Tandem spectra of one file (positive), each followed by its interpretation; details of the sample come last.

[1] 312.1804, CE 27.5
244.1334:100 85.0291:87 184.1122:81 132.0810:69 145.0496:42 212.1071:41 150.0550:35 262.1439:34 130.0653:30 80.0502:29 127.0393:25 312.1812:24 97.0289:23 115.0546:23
C16H26NO5+; most likely C16H25NO5 as [M+H]+. No structure assigned. Confidence 0.73.

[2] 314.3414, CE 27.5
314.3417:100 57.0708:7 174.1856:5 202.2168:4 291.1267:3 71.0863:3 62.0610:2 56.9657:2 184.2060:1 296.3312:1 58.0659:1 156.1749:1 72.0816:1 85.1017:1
C20H44NO+; most likely C20H43NO as [M+H]+. No structure assigned. Class: Organonitrogen compounds. Confidence 0.95.
Ranked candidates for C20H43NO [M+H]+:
0.44 2-[decyl(octyl)amino]ethanol, CCCCCCCCCCN(CCO)CCCCCCCC
0.56 none of these

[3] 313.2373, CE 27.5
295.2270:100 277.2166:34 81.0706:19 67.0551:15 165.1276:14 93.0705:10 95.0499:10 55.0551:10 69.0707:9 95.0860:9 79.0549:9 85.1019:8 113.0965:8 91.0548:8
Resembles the [M+H-H2O]+ spectrum of FA 18:2;O3 (m/z 311.2217); the precursor differs by +H2. Ion formula C18H33O4+. The scaffold is a hypothesis.

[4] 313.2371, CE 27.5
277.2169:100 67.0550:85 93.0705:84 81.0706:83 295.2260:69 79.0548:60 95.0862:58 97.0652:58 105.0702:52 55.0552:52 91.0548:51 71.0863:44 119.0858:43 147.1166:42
Composition C18H33O4+; not identified further. Confidence 1.00.

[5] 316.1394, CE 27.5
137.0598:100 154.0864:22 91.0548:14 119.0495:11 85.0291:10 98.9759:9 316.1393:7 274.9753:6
Composition C14H22NO7+; not identified further. Class: Organooxygen compounds. Confidence 1.00.

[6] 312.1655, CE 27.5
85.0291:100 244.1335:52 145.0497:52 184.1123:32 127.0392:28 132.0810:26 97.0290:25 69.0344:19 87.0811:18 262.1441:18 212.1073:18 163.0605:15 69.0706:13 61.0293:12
Composition C12H26NO8+; not identified further. Confidence 0.99.

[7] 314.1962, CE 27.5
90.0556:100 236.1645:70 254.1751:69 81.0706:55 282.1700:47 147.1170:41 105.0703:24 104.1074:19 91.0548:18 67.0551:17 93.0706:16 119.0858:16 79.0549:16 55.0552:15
C16H28NO5+; most likely C16H27NO5 as [M+H]+. No structure assigned. Confidence 0.84.

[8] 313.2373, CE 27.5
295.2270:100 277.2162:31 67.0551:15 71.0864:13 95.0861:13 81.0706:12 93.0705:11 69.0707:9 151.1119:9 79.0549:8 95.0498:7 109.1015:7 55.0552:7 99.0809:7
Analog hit: FA 18:2;O3 | [M+H-H2O]+ | delta +2.0157 | +H2. That gives C18H33O4+. The formula is firmer than the structure.

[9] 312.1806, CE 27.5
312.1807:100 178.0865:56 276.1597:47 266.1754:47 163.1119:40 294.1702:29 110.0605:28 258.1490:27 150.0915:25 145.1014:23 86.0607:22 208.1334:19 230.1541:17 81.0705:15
Composition C16H26NO5+; not identified further. Confidence 0.99.

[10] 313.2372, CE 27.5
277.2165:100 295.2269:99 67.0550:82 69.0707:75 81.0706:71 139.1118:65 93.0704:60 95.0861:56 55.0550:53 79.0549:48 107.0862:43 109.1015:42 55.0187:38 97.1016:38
Composition C18H33O4+; not identified further. Confidence 1.00.

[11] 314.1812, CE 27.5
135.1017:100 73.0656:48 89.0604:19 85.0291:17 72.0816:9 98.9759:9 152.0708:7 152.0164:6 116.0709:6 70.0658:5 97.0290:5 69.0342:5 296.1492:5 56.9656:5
C12H28NO8+; most likely C12H24O8 as [M+NH4]+. No structure assigned. Class: Organooxygen compounds. Confidence 0.94.
Ranked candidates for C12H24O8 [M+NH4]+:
0.18 CCOCCOCCOC1OC(CO)C(O)C(O)C1O (in silico)
0.82 none of these

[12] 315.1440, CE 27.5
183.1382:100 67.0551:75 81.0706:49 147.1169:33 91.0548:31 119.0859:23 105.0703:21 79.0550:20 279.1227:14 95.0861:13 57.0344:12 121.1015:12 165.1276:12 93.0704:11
Composition C15H23O7+; not identified further. Confidence 1.00.

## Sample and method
Source given for the study: Boehmeria nivea
Acquired on: Q Exactive
Project: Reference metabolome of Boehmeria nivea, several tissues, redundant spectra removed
